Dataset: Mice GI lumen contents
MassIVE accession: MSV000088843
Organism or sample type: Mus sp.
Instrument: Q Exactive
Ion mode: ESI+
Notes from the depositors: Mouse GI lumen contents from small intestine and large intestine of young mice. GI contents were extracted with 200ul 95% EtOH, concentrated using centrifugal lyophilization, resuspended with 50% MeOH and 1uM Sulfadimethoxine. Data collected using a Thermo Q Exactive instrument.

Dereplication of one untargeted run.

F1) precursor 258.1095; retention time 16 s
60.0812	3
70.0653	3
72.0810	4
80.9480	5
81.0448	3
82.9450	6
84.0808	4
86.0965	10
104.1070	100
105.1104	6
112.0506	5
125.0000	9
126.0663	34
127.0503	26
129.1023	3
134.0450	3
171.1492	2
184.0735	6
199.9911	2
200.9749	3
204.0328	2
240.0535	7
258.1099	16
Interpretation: The ion is C8H21NO6P+. Likely class: Glycerophospholipids. (p = 1.00).
Assigned peaks: 258.1099 C8H21NO6P+ (precursor); 184.0735 C5H15NO4P+ (loss of C3H6O2); 125.0000 C2H6O4P+ (loss of C6H15NO2); 104.1070 C5H14NO+ (loss of C3H7O5P); 86.0965 C5H12N+ (loss of C3H9O6P); 84.0808 C5H10N+ (loss of C3H11O6P); 72.0810 C4H10N+ (loss of C4H11O6P)

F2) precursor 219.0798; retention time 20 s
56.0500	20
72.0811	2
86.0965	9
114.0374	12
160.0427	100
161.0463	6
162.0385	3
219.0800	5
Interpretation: Ion C8H15N2O3S+, likely [M+H]+ of C8H14N2O3S; structure open. Likely class: Carboxylic acids and derivatives. (p = 0.98).
Assigned peaks: 219.0800 C8H15N2O3S+ (precursor); 160.0427 C6H10NO2S+ (loss of C2H5NO); 114.0374 C5H8NS+ (loss of C3H7NO3); 86.0965 C5H12N+ (loss of C3H3NO3S); 56.0500 C3H6N+ (loss of C5H9NO3S)

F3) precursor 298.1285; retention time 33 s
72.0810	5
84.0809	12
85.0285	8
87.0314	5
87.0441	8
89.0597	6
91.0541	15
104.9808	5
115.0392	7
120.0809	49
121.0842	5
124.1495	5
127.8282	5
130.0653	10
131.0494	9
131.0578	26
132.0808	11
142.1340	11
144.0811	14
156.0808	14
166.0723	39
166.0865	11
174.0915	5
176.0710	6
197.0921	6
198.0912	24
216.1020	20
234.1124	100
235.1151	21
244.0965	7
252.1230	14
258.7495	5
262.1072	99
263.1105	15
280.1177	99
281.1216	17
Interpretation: Ion C14H20NO6+, likely [M+H]+ of C14H19NO6; structure open. Likely class: Carboxylic acids and derivatives. (p = 0.95).
Assigned peaks: 280.1177 C14H18NO5+ (loss of H2O); 262.1072 C14H16NO4+ (loss of 2 H2O); 252.1230 C13H18NO4+ (loss of CH2O2); 244.0965 C14H14NO3+ (loss of 3 H2O); 234.1124 C13H16NO3+ (loss of CH2O2 + H2O); 216.1020 C13H14NO2+ (loss of CH6O4); 198.0912 C13H12NO+ (loss of CH8O5); 176.0710 C10H10NO2+ (loss of C4H10O4); 174.0915 C11H12NO+ (loss of C3H8O5); 166.0865 C9H12NO2+ (loss of C5H8O4); 156.0808 C11H10N+ (loss of C3H10O6); 144.0811 C10H10N+ (loss of C4H10O6); 132.0808 C9H10N+ (loss of C5H10O6); 131.0494 C9H7O+ (loss of C5H13NO5); 130.0653 C9H8N+ (loss of C5H12O6); 120.0809 C8H10N+ (loss of C6H10O6); 115.0392 C5H7O3+ (loss of C9H13NO3); 91.0541 C7H7+; 89.0597 C4H9O2+; 87.0441 C4H7O2+; 85.0285 C4H5O2+; 84.0809 C5H10N+; 72.0810 C4H10N+
Candidates for C14H19NO6 [M+H]+, with the chance of each: O=C(O)C(Cc1ccccc1)NCC1(O)OCC(O)C1O 0.24; O=C(O)C(Cc1ccccc1)NCC(=O)C(O)C(O)CO 0.19; not listed 0.57

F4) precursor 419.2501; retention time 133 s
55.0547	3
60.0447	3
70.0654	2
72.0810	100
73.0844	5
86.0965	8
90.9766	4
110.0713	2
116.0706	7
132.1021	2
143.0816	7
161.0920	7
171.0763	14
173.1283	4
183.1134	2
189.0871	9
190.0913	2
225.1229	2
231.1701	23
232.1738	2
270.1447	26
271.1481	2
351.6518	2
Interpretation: Ion C18H35N4O7+, likely [M+H]+ of C18H34N4O7; structure open. Likely class: Carboxylic acids and derivatives. (p = 0.97).
Assigned peaks: 270.1447 C12H20N3O4+ (loss of C6H15NO3); 231.1701 C11H23N2O3+ (loss of C7H12N2O4); 189.0871 C7H13N2O4+; 171.0763 C7H11N2O3+; 161.0920 C6H13N2O3+; 143.0816 C6H11N2O2+; 116.0706 C5H10NO2+; 86.0965 C5H12N+; 72.0810 C4H10N+
Candidates for C18H34N4O7 [M+H]+, with the chance of each: CC(C)CC(NC(=O)C(NC(=O)C(NC(=O)C(N)CO)C(C)O)C(C)C)C(=O)O 0.22; CCC(C)C(NC(=O)C(NC(=O)C(NC(=O)C(N)CO)C(C)O)C(C)C)C(=O)O (in silico) 0.03; not listed 0.75

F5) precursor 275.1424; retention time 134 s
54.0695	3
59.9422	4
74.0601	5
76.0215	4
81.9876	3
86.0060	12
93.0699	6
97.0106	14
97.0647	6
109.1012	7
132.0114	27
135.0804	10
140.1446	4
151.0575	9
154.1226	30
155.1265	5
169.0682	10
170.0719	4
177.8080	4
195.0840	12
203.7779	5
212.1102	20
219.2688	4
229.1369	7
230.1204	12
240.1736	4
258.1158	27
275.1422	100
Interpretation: Ion C12H23N2O3S+, likely [M+H]+ of C12H22N2O3S; structure open. Likely class: Carboxylic acids and derivatives. (p = 0.79).
Assigned peaks: 275.1422 C12H23N2O3S+ (precursor); 258.1158 C12H20NO3S+ (loss of NH3); 230.1204 C11H20NO2S+ (loss of CH3NO); 229.1369 C11H21N2OS+ (loss of CH2O2); 212.1102 C11H18NOS+ (loss of CH5NO2); 195.0840 C11H15OS+ (loss of CH8N2O2); 169.0682 C9H13OS+ (loss of C3H10N2O2); 154.1226 C9H16NO+ (loss of C3H7NO2S); 151.0575 C9H11S+ (loss of C3H12N2O3); 135.0804 C9H11O+ (loss of C3H12N2O2S); 132.0114 C4H6NO2S+ (loss of C8H17NO); 109.1012 C8H13+ (loss of C4H10N2O3S); 97.0647 C6H9O+ (loss of C6H14N2O2S); 97.0106 C5H5S+ (loss of C7H18N2O3); 93.0699 C7H9+ (loss of C5H14N2O3S); 86.0060 C3H4NS+ (loss of C9H19NO3); 81.9876 C4H2S+•; 76.0215 C2H6NS+ (loss of C10H17NO3); 74.0601 C3H8NO+
Candidates for C12H22N2O3S [M+H]+, with the chance of each: NC(=O)CCCCCCCC1NC(C(=O)O)CS1 (in silico) 0.13; not listed 0.87

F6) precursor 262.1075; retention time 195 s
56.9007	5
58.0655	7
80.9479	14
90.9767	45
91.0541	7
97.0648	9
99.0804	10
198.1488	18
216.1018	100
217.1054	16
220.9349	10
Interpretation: The ion is C14H16NO4+. (p = 0.99).
Assigned peaks: 216.1018 C13H14NO2+ (loss of CH2O2); 99.0804 C6H11O+ (loss of C8H5NO3); 97.0648 C6H9O+ (loss of C8H7NO3); 91.0541 C7H7+ (loss of C7H9NO4); 58.0655 C3H8N+

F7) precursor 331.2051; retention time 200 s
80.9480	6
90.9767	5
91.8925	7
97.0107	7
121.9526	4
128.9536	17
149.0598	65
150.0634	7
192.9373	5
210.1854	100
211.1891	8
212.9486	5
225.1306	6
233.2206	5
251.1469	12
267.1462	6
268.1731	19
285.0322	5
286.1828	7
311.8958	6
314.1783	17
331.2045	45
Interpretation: The ion is C16H31N2O3S+. (p = 0.93).
Assigned peaks: 331.2045 C16H31N2O3S+ (precursor); 314.1783 C16H28NO3S+ (loss of NH3); 286.1828 C15H28NO2S+ (loss of CH3NO); 268.1731 C15H26NOS+ (loss of CH5NO2); 251.1469 C15H23OS+ (loss of CH8N2O2); 225.1306 C13H21OS+ (loss of C3H10N2O2); 210.1854 C13H24NO+ (loss of C3H7NO2S); 149.0598 C9H9O2+ (loss of C7H22N2OS); 97.0107 C5H5S+

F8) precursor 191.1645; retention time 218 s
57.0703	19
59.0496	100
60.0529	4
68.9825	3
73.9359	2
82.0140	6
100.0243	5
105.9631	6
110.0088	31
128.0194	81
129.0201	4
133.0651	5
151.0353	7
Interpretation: Ion C10H23O3+, likely [M+H]+ of C10H22O3; structure open. Likely class: Organooxygen compounds. (p = 0.92).
Assigned peaks: 59.0496 C3H7O+ (loss of C7H16O2); 57.0703 C4H9+ (loss of C6H14O3)
Candidates for C10H22O3 [M+H]+, with the chance of each: 1-(1-butoxypropan-2-yloxy)propan-2-ol, CCCCOCC(C)OCC(C)O 0.27; 2-(2-butoxypropoxy)propan-1-ol, CCCCOC(C)COC(C)CO 0.05; 3-(3-butoxypropoxy)propan-1-ol, CCCCOCCCOCCCO (in silico) 0.03; 1-(2-butoxypropoxy)propan-2-ol, CCCCOC(C)COCC(C)O 0.03; not listed 0.62

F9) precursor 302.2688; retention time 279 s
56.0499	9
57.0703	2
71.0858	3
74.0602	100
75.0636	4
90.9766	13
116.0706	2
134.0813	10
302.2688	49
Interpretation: The ion is C17H36NO3+. (p = 1.00).
Assigned peaks: 302.2688 C17H36NO3+ (precursor); 134.0813 C5H12NO3+ (loss of C12H24); 74.0602 C3H8NO+; 56.0499 C3H6N+

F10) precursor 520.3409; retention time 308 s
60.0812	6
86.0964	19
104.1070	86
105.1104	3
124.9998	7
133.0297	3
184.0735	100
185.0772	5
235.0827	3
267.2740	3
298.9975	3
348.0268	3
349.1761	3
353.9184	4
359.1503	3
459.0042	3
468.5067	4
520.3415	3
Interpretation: Level 3: LPC 18:2 | C26H50NO7P | [M+H]+.
Assigned peaks: 520.3415 C26H51NO7P+ (precursor); 184.0735 C5H15NO4P+; 124.9998 C2H6O4P+; 104.1070 C5H14NO+; 86.0964 C5H12N+; 60.0812 C3H10N+

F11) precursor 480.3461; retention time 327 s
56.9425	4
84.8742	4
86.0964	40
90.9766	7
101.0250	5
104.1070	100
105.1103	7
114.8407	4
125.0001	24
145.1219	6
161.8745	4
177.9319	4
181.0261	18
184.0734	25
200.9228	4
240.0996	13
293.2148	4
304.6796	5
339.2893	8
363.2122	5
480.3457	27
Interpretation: Ion C24H51NO6P+, likely [M+H]+ of C24H50NO6P; structure open. Likely class: Glycerophospholipids. (p = 0.94).
Assigned peaks: 480.3457 C24H51NO6P+ (precursor); 339.2893 C21H39O3+ (loss of C3H12NO3P); 240.0996 C8H19NO5P+; 184.0734 C5H15NO4P+; 181.0261 C5H10O5P+; 145.1219 C8H17O2+; 125.0001 C2H6O4P+; 104.1070 C5H14NO+; 86.0964 C5H12N+

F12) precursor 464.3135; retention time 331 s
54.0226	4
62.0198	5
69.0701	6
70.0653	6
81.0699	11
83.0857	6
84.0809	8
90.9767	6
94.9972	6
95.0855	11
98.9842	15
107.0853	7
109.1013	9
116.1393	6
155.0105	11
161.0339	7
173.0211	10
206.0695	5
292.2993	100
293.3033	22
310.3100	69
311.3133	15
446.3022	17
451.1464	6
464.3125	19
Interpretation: Ion C23H47NO6P+, likely [M+H]+ of C23H46NO6P; structure open. Likely class: Glycerophospholipids. (p = 0.95).
Assigned peaks: 464.3125 C23H47NO6P+ (precursor); 446.3022 C23H45NO5P+ (loss of H2O); 310.3100 C20H40NO+ (loss of C3H7O5P); 292.2993 C20H38N+ (loss of C3H9O6P); 173.0211 C3H10O6P+; 155.0105 C3H8O5P+; 109.1013 C8H13+; 107.0853 C8H11+; 98.9842 H4O4P+; 95.0855 C7H11+; 84.0809 C5H10N+; 83.0857 C6H11+; 81.0699 C6H9+; 70.0653 C4H8N+; 69.0701 C5H9+
Candidates for C23H46NO6P [M+H]+, with the chance of each: CCCCCC=CCC=CCCCCCCCCNCCOP(=O)(O)OCC(O)CO (in silico) 0.13; not listed 0.87

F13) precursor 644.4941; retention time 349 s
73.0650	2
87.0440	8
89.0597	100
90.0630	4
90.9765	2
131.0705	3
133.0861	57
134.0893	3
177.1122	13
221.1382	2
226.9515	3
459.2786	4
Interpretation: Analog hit: Polidocanol | CCCCCCCCCCCCOCCOCCOCCOCCOCCOCCOCCOCCOCCO | [M+NH4]+ | delta +44.0262 | +C2H4O. Formula C32H66O11, [M+NH4]+. Treat the relationship as a lead only.
Assigned peaks: 459.2786 C20H43O11+ (loss of C12H27N); 221.1382 C10H21O5+; 177.1122 C8H17O4+; 133.0861 C6H13O3+; 131.0705 C6H11O3+; 89.0597 C4H9O2+; 87.0440 C4H7O2+; 73.0650 C4H9O+

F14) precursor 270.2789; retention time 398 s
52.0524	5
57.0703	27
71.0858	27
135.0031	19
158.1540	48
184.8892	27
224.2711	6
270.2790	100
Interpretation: Ion C17H36NO+, likely [M+H]+ of C17H35NO; structure open. (p = 0.97).
Assigned peaks: 270.2790 C17H36NO+ (precursor); 158.1540 C9H20NO+ (loss of C8H16); 71.0858 C5H11+ (loss of C12H25NO); 57.0703 C4H9+
Candidates for C17H35NO [M+H]+, with the chance of each: N-octylnonanamide, CCCCCCCCNC(=O)CCCCCCCC 0.14; N,N-bis(2-ethylhexyl)formamide, CCCCC(CC)CN(C=O)CC(CC)CCCC 0.12; N,N-dioctylformamide, CCCCCCCCN(C=O)CCCCCCCC 0.04; 7-methyl-N-octyloctanamide, CCCCCCCCNC(=O)CCCCCC(C)C 0.04; not listed 0.66
